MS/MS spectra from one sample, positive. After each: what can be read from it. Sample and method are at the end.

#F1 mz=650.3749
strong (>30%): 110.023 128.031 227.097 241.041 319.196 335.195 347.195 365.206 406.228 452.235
No annotation. RT 2.1 min.

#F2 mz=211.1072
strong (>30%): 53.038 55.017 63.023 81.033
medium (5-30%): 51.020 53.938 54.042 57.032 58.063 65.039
The ion is C10H15N2O3+. Another ion of the same compound would help confirm this. Estimated probability 0.90. RT 0.7 min.
Peaks:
- 53.038 = C4H5+
- 55.017 = C3H3O+
- 57.032 = C3H5O+
- 58.063 = C3H8N+
- 63.023 = C5H3+
- 65.039 = C5H5+
- 81.033 = C5H5O+

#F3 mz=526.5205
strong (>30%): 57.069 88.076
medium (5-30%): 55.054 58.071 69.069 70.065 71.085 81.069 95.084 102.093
The ion is C33H68NO3+. Estimated probability 0.96. RT 2.6 min.
Peaks:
- 55.054 = C4H7+
- 57.069 = C4H9+
- 69.069 = C5H9+
- 71.085 = C5H11+
- 81.069 = C6H9+
- 95.084 = C7H11+

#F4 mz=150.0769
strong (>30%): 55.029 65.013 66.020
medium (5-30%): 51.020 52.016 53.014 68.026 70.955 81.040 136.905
C6H8N5+; most likely C6H7N5 as [M+H]+. No structure assigned. Estimated probability 0.92. RT 0.5 min.
Peaks:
- 53.014 = C2HN2+ (loss of C4H7N3)
- 55.029 = C2H3N2+ (loss of C4H5N3)
- 65.013 = C3HN2+ (loss of C3H7N3)

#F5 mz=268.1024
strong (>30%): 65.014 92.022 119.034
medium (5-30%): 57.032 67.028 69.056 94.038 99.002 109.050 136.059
Tentative: Adenosine (C10H13N5O4, [M+H]+), Nc1ncnc2c1ncn2C1OC(CO)C(O)C1O, or a close isomer. RT 0.5 min.
Peaks:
- 65.014 = C3HN2+
- 67.028 = C3H3N2+

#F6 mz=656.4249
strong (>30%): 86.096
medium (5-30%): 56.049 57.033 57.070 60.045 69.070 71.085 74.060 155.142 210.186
The ion is C32H58N5O9+. Estimated probability 0.94. RT 2.3 min.
Peaks:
- 56.049 = C3H6N+
- 57.033 = C3H5O+
- 57.070 = C4H9+
- 60.045 = C2H6NO+
- 69.070 = C5H9+
- 71.085 = C5H11+
- 74.060 = C3H8NO+
- 86.096 = C5H12N+
- 155.142 = C10H19O+
- 210.186 = C13H24NO+

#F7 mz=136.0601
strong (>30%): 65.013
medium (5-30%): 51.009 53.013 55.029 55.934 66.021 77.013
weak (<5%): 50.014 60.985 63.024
The ion is C5H6N5+. Estimated probability 1.00. RT 0.5 min.
Peaks:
- 53.013 = C2HN2+ (loss of C3H5N3)
- 55.029 = C2H3N2+ (loss of C3H3N3)
- 65.013 = C3HN2+ (loss of C2H5N3)
- 77.013 = C4HN2+ (loss of CH5N3)

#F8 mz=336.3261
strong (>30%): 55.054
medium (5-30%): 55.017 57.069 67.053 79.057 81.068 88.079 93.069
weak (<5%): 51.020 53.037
The ion is C22H42NO+. Estimated probability 0.94. RT 2.8 min.
Peaks:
- 55.017 = C3H3O+
- 55.054 = C4H7+
- 57.069 = C4H9+
- 67.053 = C5H7+
- 81.068 = C6H9+
- 93.069 = C7H9+

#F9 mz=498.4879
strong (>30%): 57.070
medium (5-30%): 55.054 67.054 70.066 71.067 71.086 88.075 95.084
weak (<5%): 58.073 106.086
The ion is C31H64NO3+. Estimated probability 0.93. RT 2.8 min.
Peaks:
- 55.054 = C4H7+
- 57.070 = C4H9+
- 67.054 = C5H7+
- 71.086 = C5H11+
- 95.084 = C7H11+

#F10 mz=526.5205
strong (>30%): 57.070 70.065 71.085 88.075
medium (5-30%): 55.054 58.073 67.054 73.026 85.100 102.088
The ion is C33H68NO3+. Estimated probability 0.96. RT 3.5 min.
Peaks:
- 55.054 = C4H7+
- 57.070 = C4H9+
- 67.054 = C5H7+
- 71.085 = C5H11+
- 85.100 = C6H13+

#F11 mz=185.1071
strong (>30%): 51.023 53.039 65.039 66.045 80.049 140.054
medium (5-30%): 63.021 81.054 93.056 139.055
C12H13N2+; most likely C12H12N2 as [M+H]+. No structure assigned. Estimated probability 0.97. RT 1.8 min.
Peaks:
- 51.023 = C4H3+
- 53.039 = C4H5+
- 63.021 = C5H3+
- 65.039 = C5H5+
- 80.049 = C5H6N+
- 139.055 = C11H7+ (loss of CH6N2)

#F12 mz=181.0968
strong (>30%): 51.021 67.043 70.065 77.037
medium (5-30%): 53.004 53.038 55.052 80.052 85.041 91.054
The ion is C9H13N2O2+. Estimated probability 0.94. RT 0.6 min.
Peaks:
- 51.021 = C4H3+
- 53.038 = C4H5+
- 70.065 = C4H8N+
- 77.037 = C6H5+
- 85.041 = C3H5N2O+ (loss of C6H8O)
- 91.054 = C7H7+ (loss of C2H6N2O2)

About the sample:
Organism or sample type: Antarctic bacteria
Instrument: Agilent QTOF
Preparation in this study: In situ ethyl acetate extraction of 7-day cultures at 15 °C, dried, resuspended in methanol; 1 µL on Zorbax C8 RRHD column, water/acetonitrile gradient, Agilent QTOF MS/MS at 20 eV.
This injection: treatment: lipopolysaccharide (LPS); medium: CGA
Study: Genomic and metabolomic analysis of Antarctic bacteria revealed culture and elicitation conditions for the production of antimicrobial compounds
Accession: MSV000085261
